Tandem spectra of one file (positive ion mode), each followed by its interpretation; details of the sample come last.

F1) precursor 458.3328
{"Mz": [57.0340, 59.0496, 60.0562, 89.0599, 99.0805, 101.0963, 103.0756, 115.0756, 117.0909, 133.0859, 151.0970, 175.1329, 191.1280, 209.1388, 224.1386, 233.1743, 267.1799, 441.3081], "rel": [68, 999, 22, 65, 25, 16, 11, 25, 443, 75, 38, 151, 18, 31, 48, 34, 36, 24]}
Ion C21H48NO9+, likely [M+NH4]+ of C21H44O9; structure open. Class: Organooxygen compounds. Eluted at 223 s.
Peak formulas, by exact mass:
- 175.1329 C9H19O3+
- 133.0859 C6H13O3+
- 117.0909 C6H13O2+
- 89.0599 C4H9O2+
- 59.0496 C3H7O+
- 57.0340 C3H5O+
Possible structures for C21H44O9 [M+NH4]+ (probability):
- CC(CO)OCC(C)OCC(C)OCC(C)OCC(C)OCCOCCOCCO (in silico) 0.16
- CC(CO)OCC(C)OCC(C)OCC(C)OCC(C)OCC(C)OCC(O)CO 0.06
- not listed 0.78

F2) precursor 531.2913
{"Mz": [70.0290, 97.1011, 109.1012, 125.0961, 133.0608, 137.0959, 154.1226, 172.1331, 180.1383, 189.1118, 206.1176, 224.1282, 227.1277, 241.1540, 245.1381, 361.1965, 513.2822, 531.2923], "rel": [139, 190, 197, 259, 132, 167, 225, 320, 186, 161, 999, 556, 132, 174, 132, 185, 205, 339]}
Ion C25H43N2O10+, likely [M+H]+ of C25H42N2O10; structure open. Class: Carboxylic acids and derivatives. Eluted at 224 s.
Peak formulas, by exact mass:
- 531.2923 precursor
- 513.2822 C25H41N2O9+
- 361.1965 C16H29N2O7+
- 245.1381 C12H21O5+
- 241.1540 C12H21N2O3+
- 227.1277 C12H19O4+
- 224.1282 C12H18NO3+
- 206.1176 C12H16NO2+
- 189.1118 C9H17O4+
- 180.1383 C11H18NO+
- 172.1331 C9H18NO2+
- 154.1226 C9H16NO+
- 137.0959 C9H13O+
- 133.0608 C4H9N2O3+
- 125.0961 C8H13O+
- 109.1012 C8H13+
- 97.1011 C7H13+
- 70.0290 C3H4NO+

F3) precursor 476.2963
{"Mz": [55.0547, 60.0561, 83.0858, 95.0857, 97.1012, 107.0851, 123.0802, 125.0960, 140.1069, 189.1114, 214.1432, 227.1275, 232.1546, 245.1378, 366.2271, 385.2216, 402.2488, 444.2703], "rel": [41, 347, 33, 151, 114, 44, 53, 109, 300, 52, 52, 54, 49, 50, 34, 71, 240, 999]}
Ion C22H42N3O8+, likely [M+H]+ of C22H41N3O8; structure open. Eluted at 234 s.
Peak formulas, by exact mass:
- 444.2703 C21H38N3O7+
- 402.2488 C20H36NO7+
- 385.2216 C20H33O7+
- 245.1378 C12H21O5+
- 232.1546 C11H22NO4+
- 227.1275 C12H19O4+
- 214.1432 C11H20NO3+
- 189.1114 C9H17O4+
- 140.1069 C8H14NO+
- 125.0960 C8H13O+
- 123.0802 C8H11O+
- 107.0851 C8H11+
- 97.1012 C7H13+
- 95.0857 C7H11+
- 55.0547 C4H7+

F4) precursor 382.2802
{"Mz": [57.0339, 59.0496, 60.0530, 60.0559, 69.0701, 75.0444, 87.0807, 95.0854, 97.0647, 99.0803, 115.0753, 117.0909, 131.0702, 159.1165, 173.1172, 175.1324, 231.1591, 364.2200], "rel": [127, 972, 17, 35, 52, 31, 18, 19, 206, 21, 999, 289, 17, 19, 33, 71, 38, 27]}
Ion C18H40NO7+, likely [M+NH4]+ of C18H36O7; structure open. Class: Organooxygen compounds. Eluted at 235 s.
Peak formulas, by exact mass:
- 175.1324 C9H19O3+
- 117.0909 C6H13O2+
- 115.0753 C6H11O2+
- 97.0647 C6H9O+
- 69.0701 C5H9+
- 59.0496 C3H7O+
- 57.0339 C3H5O+

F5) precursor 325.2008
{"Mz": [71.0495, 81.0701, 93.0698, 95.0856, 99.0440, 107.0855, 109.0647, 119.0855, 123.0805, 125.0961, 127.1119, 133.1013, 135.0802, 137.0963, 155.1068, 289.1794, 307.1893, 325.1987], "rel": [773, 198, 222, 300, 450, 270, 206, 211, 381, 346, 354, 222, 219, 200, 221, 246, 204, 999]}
Unknown. Eluted at 236 s.

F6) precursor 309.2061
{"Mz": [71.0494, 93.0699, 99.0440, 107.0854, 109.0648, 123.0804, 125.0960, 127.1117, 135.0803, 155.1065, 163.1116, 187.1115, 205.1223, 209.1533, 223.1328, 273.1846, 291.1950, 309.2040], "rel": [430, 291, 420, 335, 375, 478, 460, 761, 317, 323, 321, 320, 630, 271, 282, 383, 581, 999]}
Unassigned. Eluted at 237 s.

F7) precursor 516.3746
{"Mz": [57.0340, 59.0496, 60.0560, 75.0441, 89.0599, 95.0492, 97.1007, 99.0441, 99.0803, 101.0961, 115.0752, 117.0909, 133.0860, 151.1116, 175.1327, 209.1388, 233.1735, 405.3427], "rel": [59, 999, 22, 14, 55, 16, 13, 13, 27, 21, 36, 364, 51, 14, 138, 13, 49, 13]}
Ion C24H54NO10+, likely [M+NH4]+ of C24H50O10; structure open. Eluted at 244 s.
Peak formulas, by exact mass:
- 175.1327 C9H19O3+
- 133.0860 C6H13O3+
- 117.0909 C6H13O2+
- 89.0599 C4H9O2+
- 59.0496 C3H7O+
- 57.0340 C3H5O+
Possible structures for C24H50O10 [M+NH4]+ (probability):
- CC(CO)OCC(C)OCC(C)OCC(C)OCC(C)OCC(C)OCCOCCOCCO (in silico) 0.10
- CC(O)COC(C)COC(C)COC(C)COC(C)COC(C)COC(C)COC(CO)CO (in silico) 0.05
- not listed 0.85

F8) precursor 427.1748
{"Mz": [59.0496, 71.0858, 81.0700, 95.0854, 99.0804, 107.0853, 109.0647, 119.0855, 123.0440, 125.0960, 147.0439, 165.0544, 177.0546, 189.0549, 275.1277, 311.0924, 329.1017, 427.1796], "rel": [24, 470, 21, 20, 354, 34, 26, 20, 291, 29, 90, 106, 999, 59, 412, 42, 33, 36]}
Ion formula probably C24H27O7+. Eluted at 244 s.
Peak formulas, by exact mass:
- 427.1796 precursor
- 275.1277 C16H19O4+
- 189.0549 C11H9O3+
- 177.0546 C10H9O3+
- 165.0544 C9H9O3+
- 147.0439 C9H7O2+
- 123.0440 C7H7O2+
- 99.0804 C6H11O+
- 71.0858 C5H11+

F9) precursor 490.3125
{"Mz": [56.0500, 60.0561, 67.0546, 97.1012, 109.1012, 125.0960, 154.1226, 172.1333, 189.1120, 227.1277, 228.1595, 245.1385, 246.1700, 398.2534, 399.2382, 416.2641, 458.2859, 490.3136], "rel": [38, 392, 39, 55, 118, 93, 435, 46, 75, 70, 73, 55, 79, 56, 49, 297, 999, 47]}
Ion C23H44N3O8+, likely [M+H]+ of C23H43N3O8; structure open. Eluted at 245 s.
Peak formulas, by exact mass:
- 490.3136 precursor
- 458.2859 C22H40N3O7+
- 416.2641 C21H38NO7+
- 399.2382 C21H35O7+
- 398.2534 C21H36NO6+
- 246.1700 C12H24NO4+
- 245.1385 C12H21O5+
- 228.1595 C12H22NO3+
- 227.1277 C12H19O4+
- 189.1120 C9H17O4+
- 172.1333 C9H18NO2+
- 154.1226 C9H16NO+
- 125.0960 C8H13O+
- 109.1012 C8H13+
- 97.1012 C7H13+

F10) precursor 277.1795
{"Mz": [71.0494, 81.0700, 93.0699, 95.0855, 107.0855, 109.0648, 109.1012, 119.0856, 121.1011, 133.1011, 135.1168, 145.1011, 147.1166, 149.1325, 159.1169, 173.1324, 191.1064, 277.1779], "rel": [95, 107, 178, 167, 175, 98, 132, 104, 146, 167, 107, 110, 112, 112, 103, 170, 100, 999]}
Unknown. Eluted at 246 s.

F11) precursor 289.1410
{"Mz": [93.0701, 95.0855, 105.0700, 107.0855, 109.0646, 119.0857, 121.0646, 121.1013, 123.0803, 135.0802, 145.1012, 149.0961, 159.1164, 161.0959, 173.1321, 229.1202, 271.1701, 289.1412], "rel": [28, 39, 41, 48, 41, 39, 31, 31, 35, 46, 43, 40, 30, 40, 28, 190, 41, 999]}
Ion C15H22NaO4+, likely [M+Na]+ of C15H22O4; structure open. Eluted at 252 s.
Peak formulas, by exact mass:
- 289.1412 precursor
- 229.1202 C13H18NaO2+
- 173.1321 C13H17+
- 161.0959 C11H13O+
- 159.1164 C12H15+
- 149.0961 C10H13O+
- 145.1012 C11H13+
- 135.0802 C9H11O+
- 123.0803 C8H11O+
- 121.1013 C9H13+
- 121.0646 C8H9O+
- 119.0857 C9H11+
- 109.0646 C7H9O+
- 107.0855 C8H11+
- 105.0700 C8H9+
- 95.0855 C7H11+
- 93.0701 C7H9+

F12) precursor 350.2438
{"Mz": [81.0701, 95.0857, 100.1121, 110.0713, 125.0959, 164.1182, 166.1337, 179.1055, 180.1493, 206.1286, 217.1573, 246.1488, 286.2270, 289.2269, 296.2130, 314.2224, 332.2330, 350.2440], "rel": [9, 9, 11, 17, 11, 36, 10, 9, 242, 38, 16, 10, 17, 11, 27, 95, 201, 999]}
Ion C19H32N3O3+, likely [M+H]+ of C19H31N3O3; structure open. Eluted at 256 s.
Peak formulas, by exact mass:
- 350.2440 precursor
- 332.2330 C19H30N3O2+
- 314.2224 C19H28N3O+
- 296.2130 C19H26N3+
- 289.2269 C18H29N2O+
- 286.2270 C18H28N3+
- 246.1488 C15H20NO2+
- 206.1286 C11H16N3O+
- 180.1493 C10H18N3+
- 166.1337 C9H16N3+
- 164.1182 C9H14N3+
- 125.0959 C8H13O+
- 110.0713 C5H8N3+
- 100.1121 C6H14N+

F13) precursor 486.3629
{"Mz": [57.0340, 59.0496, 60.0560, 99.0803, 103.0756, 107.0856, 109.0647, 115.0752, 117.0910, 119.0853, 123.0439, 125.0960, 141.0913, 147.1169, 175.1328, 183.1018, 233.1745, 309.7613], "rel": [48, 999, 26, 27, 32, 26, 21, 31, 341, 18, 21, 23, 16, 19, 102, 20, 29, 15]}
Ion C23H52NO9+, likely [M+NH4]+ of C23H48O9; structure open. Class: Organooxygen compounds. Eluted at 257 s.
Peak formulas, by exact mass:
- 175.1328 C9H19O3+
- 117.0910 C6H13O2+
- 59.0496 C3H7O+
- 57.0340 C3H5O+
Possible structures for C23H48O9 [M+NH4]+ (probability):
- CC(O)COC(C)COC(C)COC(C)COC(C)COC(C)COC(C)COCCO (in silico) 0.09
- CC(CO)OCC(C)OCC(C)OCC(C)OCC(C)OCC(C)OCC(C)OCCO (in silico) 0.03
- not listed 0.88

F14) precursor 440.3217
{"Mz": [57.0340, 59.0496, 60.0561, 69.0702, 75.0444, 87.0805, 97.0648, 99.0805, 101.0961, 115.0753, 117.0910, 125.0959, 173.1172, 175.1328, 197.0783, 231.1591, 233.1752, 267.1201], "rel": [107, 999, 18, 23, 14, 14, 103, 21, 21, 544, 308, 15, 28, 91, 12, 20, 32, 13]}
Ion C21H46NO8+, likely [M+NH4]+ of C21H42O8; structure open. Class: Organooxygen compounds. Eluted at 259 s.
Peak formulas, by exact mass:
- 175.1328 C9H19O3+
- 117.0910 C6H13O2+
- 115.0753 C6H11O2+
- 97.0648 C6H9O+
- 59.0496 C3H7O+
- 57.0340 C3H5O+
Possible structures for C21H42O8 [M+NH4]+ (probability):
- CC(O)COC(C)COC(C)COC(C)COC(C)COC(C)COCC1CO1 (in silico) 0.10
- CC(=O)COC(C)COC(C)COC(C)COC(C)COC(C)COC(C)CO (in silico) 0.03
- not listed 0.87

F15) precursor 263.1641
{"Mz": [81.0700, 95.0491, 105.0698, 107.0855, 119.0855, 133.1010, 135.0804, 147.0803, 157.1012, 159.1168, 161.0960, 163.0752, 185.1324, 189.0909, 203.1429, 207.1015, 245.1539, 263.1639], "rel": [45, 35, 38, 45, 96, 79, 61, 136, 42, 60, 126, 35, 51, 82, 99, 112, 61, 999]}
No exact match. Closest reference: Terrecyclic Acid, C=C1C(=O)CC2C3CCC(C(=O)O)C12CC3(C)C ([M+H]+ 249.1485), shifted by +14.0157 (+CH2). Formula C16H22O3, [M+H]+. The formula is firmer than the structure. Eluted at 264 s.
Peak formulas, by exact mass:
- 263.1639 precursor
- 245.1539 C16H21O2+
- 207.1015 C12H15O3+
- 203.1429 C14H19O+
- 189.0909 C12H13O2+
- 185.1324 C14H17+
- 161.0960 C11H13O+
- 159.1168 C12H15+
- 157.1012 C12H13+
- 147.0803 C10H11O+
- 133.1010 C10H13+
- 119.0855 C9H11+
- 107.0855 C8H11+
- 105.0698 C8H9+

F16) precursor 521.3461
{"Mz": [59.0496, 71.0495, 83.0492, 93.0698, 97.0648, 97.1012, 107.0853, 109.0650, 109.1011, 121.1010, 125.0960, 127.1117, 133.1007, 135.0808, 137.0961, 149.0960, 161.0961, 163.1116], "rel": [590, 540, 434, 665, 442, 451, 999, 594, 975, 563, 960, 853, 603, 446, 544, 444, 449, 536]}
Composition C30H49O7+; not identified further. This ion alone may not settle the call. Eluted at 271 s.
Peak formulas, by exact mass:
- 163.1116 C11H15O+
- 161.0961 C11H13O+
- 149.0960 C10H13O+
- 137.0961 C9H13O+
- 135.0808 C9H11O+
- 133.1007 C10H13+
- 127.1117 C8H15O+
- 125.0960 C8H13O+
- 121.1010 C9H13+
- 109.1011 C8H13+
- 109.0650 C7H9O+
- 107.0853 C8H11+
- 97.1012 C7H13+
- 97.0648 C6H9O+
- 93.0698 C7H9+
- 83.0492 C5H7O+
- 71.0495 C4H7O+
- 59.0496 C3H7O+

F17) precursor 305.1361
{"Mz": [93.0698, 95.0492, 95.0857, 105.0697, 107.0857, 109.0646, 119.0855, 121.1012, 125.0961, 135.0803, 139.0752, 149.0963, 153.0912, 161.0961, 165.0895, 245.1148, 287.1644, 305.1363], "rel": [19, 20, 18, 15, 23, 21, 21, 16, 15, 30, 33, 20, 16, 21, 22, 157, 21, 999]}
Ion C15H22NaO5+, likely [M+Na]+ of C15H22O5; structure open. Eluted at 272 s.
Peak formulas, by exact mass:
- 305.1363 precursor
- 245.1148 C13H18NaO3+
- 165.0895 C8H14NaO2+
- 161.0961 C11H13O+
- 153.0912 C9H13O2+
- 149.0963 C10H13O+
- 139.0752 C8H11O2+
- 135.0803 C9H11O+
- 125.0961 C8H13O+
- 121.1012 C9H13+
- 119.0855 C9H11+
- 109.0646 C7H9O+
- 107.0857 C8H11+
- 105.0697 C8H9+
- 95.0857 C7H11+
- 95.0492 C6H7O+
- 93.0698 C7H9+

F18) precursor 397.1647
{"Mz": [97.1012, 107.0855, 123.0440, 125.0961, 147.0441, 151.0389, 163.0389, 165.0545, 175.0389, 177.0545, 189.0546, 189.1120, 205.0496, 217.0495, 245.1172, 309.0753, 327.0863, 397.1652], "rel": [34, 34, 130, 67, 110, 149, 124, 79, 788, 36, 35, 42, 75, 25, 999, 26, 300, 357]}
Ion formula probably C23H25O6+. Eluted at 273 s.
Peak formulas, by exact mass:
- 397.1652 precursor
- 327.0863 C18H15O6+
- 245.1172 C15H17O3+
- 205.0496 C11H9O4+
- 189.1120 C9H17O4+
- 175.0389 C10H7O3+
- 165.0545 C9H9O3+
- 163.0389 C9H7O3+
- 151.0389 C8H7O3+
- 147.0441 C9H7O2+
- 125.0961 C8H13O+
- 123.0440 C7H7O2+

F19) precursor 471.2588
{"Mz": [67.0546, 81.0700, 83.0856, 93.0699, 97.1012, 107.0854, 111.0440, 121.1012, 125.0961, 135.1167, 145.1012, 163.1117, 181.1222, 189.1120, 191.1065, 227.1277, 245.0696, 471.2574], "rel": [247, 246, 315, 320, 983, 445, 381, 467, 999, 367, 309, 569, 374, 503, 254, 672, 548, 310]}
Composition C24H39O9+; not identified further. Eluted at 274 s.
Peak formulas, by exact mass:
- 471.2574 precursor
- 227.1277 C12H19O4+
- 191.1065 C12H15O2+
- 189.1120 C9H17O4+
- 181.1222 C11H17O2+
- 163.1117 C11H15O+
- 145.1012 C11H13+
- 135.1167 C10H15+
- 125.0961 C8H13O+
- 121.1012 C9H13+
- 111.0440 C6H7O2+
- 107.0854 C8H11+
- 97.1012 C7H13+
- 93.0699 C7H9+
- 83.0856 C6H11+
- 81.0700 C6H9+
- 67.0546 C5H7+

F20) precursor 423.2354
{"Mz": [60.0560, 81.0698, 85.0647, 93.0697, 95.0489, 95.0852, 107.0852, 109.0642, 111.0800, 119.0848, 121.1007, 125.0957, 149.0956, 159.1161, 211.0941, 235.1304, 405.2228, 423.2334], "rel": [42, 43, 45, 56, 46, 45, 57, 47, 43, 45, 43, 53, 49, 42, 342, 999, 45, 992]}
Ion C21H36NaO7+, likely [M+Na]+ of C21H36O7; structure open. Eluted at 280 s.
Peak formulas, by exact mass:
- 423.2334 precursor
- 235.1304 C12H20NaO3+
- 211.0941 C9H16NaO4+
- 159.1161 C12H15+
- 149.0956 C10H13O+
- 125.0957 C8H13O+
- 121.1007 C9H13+
- 119.0848 C9H11+
- 111.0800 C7H11O+
- 109.0642 C7H9O+
- 107.0852 C8H11+
- 95.0852 C7H11+
- 95.0489 C6H7O+
- 93.0697 C7H9+
- 85.0647 C5H9O+
- 81.0698 C6H9+

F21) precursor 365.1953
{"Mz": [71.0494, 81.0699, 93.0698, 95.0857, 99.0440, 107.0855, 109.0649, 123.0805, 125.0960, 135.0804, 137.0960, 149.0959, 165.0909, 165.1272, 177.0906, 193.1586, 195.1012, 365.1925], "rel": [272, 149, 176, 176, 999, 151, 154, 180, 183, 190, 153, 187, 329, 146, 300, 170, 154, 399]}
Composition C20H29O6+; not identified further. This ion alone may not settle the call. Eluted at 290 s.
Peak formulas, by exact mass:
- 365.1925 precursor
- 195.1012 C11H15O3+
- 193.1586 C13H21O+
- 177.0906 C11H13O2+
- 165.1272 C11H17O+
- 165.0909 C10H13O2+
- 149.0959 C10H13O+
- 137.0960 C9H13O+
- 135.0804 C9H11O+
- 125.0960 C8H13O+
- 123.0805 C8H11O+
- 109.0649 C7H9O+
- 107.0855 C8H11+
- 99.0440 C5H7O2+
- 95.0857 C7H11+
- 93.0698 C7H9+
- 81.0699 C6H9+
- 71.0494 C4H7O+

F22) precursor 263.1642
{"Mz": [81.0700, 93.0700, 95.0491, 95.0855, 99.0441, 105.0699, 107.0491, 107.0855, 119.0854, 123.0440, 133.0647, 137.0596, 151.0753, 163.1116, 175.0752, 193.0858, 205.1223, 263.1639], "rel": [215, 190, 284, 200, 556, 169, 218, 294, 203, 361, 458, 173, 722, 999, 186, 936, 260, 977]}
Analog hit: 4,4a-Dimethyl-6-prop-1-en-2-yl-1,3,4,5,6,7-hexahydronaphthalen-2-one | C=C(C)C1CC=C2CC(=O)CC(C)C2(C)C1 | [M+H]+ | delta +43.9898 | +CO2. Ion C16H23O3+, neutral C16H22O3. The formula is firmer than the structure. Eluted at 292 s.
Peak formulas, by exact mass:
- 263.1639 precursor
- 205.1223 C13H17O2+
- 193.0858 C11H13O3+
- 175.0752 C11H11O2+
- 163.1116 C11H15O+
- 151.0753 C9H11O2+
- 137.0596 C8H9O2+
- 123.0440 C7H7O2+
- 119.0854 C9H11+
- 107.0855 C8H11+
- 107.0491 C7H7O+
- 105.0699 C8H9+
- 99.0441 C5H7O2+
- 95.0855 C7H11+
- 95.0491 C6H7O+
- 93.0700 C7H9+
- 81.0700 C6H9+

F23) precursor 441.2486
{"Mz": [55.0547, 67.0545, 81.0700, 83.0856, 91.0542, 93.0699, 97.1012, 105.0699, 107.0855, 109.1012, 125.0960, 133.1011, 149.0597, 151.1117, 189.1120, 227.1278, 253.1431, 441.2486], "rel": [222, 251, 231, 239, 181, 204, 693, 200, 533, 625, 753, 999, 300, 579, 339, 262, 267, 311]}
Ion formula probably C23H37O8+. May be an in-source fragment. Eluted at 303 s.
Peak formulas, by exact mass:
- 441.2486 precursor
- 253.1431 C14H21O4+
- 227.1278 C12H19O4+
- 189.1120 C9H17O4+
- 151.1117 C10H15O+
- 149.0597 C9H9O2+
- 133.1011 C10H13+
- 125.0960 C8H13O+
- 109.1012 C8H13+
- 107.0855 C8H11+
- 105.0699 C8H9+
- 97.1012 C7H13+
- 93.0699 C7H9+
- 91.0542 C7H7+
- 83.0856 C6H11+
- 81.0700 C6H9+
- 67.0545 C5H7+
- 55.0547 C4H7+

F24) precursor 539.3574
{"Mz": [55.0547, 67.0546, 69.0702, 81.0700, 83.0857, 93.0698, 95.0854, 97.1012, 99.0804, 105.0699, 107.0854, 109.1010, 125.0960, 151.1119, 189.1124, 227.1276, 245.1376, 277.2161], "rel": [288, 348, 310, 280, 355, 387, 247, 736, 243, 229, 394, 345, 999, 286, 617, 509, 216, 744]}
Ion formula probably C30H51O8+. Eluted at 309 s.
Peak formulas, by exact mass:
- 277.2161 C18H29O2+
- 245.1376 C12H21O5+
- 227.1276 C12H19O4+
- 189.1124 C9H17O4+
- 151.1119 C10H15O+
- 125.0960 C8H13O+
- 109.1010 C8H13+
- 107.0854 C8H11+
- 105.0699 C8H9+
- 99.0804 C6H11O+
- 97.1012 C7H13+
- 95.0854 C7H11+
- 93.0698 C7H9+
- 83.0857 C6H11+
- 81.0700 C6H9+
- 69.0702 C5H9+
- 67.0546 C5H7+
- 55.0547 C4H7+

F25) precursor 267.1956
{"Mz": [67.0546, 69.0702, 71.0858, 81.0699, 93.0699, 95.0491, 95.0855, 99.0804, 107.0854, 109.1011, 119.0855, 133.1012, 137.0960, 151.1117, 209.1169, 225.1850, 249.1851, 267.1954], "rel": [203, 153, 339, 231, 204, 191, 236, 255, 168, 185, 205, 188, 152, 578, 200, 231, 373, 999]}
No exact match. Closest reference: FA 18:3;O2 ([M+H-H2O]+ 293.2111), shifted by -26.0157 (-C2H2). That gives C16H27O3+. Treat the relationship as a lead only. Eluted at 321 s.
Peak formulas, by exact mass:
- 267.1954 precursor
- 249.1851 C16H25O2+
- 151.1117 C10H15O+
- 137.0960 C9H13O+
- 133.1012 C10H13+
- 119.0855 C9H11+
- 109.1011 C8H13+
- 107.0854 C8H11+
- 99.0804 C6H11O+
- 95.0855 C7H11+
- 95.0491 C6H7O+
- 93.0699 C7H9+
- 81.0699 C6H9+
- 71.0858 C5H11+
- 69.0702 C5H9+
- 67.0546 C5H7+

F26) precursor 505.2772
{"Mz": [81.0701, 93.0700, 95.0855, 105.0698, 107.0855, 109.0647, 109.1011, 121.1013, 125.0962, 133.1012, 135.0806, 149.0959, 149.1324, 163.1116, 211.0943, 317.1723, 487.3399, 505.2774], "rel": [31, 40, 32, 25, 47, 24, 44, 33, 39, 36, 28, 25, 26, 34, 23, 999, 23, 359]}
Ion C26H42NaO8+, likely [M+Na]+ of C26H42O8; structure open. Eluted at 330 s.
Peak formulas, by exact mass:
- 505.2774 precursor
- 317.1723 C17H26NaO4+
- 109.1011 C8H13+
- 107.0855 C8H11+
- 93.0700 C7H9+

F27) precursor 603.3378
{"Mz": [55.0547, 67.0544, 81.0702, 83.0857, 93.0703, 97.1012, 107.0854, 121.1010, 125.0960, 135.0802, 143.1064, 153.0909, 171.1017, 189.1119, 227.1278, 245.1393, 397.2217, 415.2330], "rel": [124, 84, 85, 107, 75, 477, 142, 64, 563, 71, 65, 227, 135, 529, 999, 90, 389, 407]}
Composition C30H51O12+; not identified further. Eluted at 339 s.
Peak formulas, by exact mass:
- 415.2330 C21H35O8+
- 397.2217 C21H33O7+
- 245.1393 C12H21O5+
- 227.1278 C12H19O4+
- 189.1119 C9H17O4+
- 171.1017 C9H15O3+
- 153.0909 C9H13O2+
- 143.1064 C8H15O2+
- 135.0802 C9H11O+
- 125.0960 C8H13O+
- 121.1010 C9H13+
- 107.0854 C8H11+
- 97.1012 C7H13+
- 93.0703 C7H9+
- 83.0857 C6H11+
- 81.0702 C6H9+
- 67.0544 C5H7+
- 55.0547 C4H7+

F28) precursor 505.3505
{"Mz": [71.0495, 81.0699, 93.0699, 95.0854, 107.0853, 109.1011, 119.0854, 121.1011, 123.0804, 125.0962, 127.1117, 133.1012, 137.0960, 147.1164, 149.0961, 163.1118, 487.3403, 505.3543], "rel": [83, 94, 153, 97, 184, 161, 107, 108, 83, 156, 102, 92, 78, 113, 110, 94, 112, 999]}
Composition C30H49O6+; not identified further. This ion alone may not settle the call. Eluted at 341 s.
Peak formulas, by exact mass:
- 505.3543 precursor
- 487.3403 C30H47O5+
- 163.1118 C11H15O+
- 149.0961 C10H13O+
- 147.1164 C11H15+
- 137.0960 C9H13O+
- 133.1012 C10H13+
- 127.1117 C8H15O+
- 125.0962 C8H13O+
- 123.0804 C8H11O+
- 121.1011 C9H13+
- 119.0854 C9H11+
- 109.1011 C8H13+
- 107.0853 C8H11+
- 95.0854 C7H11+
- 93.0699 C7H9+
- 81.0699 C6H9+
- 71.0495 C4H7O+

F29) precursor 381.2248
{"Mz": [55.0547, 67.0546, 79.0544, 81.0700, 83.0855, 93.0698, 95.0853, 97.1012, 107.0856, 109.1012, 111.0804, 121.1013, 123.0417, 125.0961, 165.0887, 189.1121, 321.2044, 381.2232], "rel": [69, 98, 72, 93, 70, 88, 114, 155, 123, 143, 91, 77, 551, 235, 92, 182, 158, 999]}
Composition C19H34NaO6+; not identified further. This ion alone may not settle the call. Eluted at 355 s.
Peak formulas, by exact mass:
- 381.2232 precursor
- 321.2044 C17H30NaO4+
- 189.1121 C9H17O4+
- 165.0887 C8H14NaO2+
- 125.0961 C8H13O+
- 123.0417 C5H8NaO2+
- 121.1013 C9H13+
- 111.0804 C7H11O+
- 109.1012 C8H13+
- 107.0856 C8H11+
- 97.1012 C7H13+
- 95.0853 C7H11+
- 93.0698 C7H9+
- 83.0855 C6H11+
- 81.0700 C6H9+
- 79.0544 C6H7+
- 67.0546 C5H7+
- 55.0547 C4H7+

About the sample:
Source given for the study: environmental samples
Instrument: Q Exactive
Sample: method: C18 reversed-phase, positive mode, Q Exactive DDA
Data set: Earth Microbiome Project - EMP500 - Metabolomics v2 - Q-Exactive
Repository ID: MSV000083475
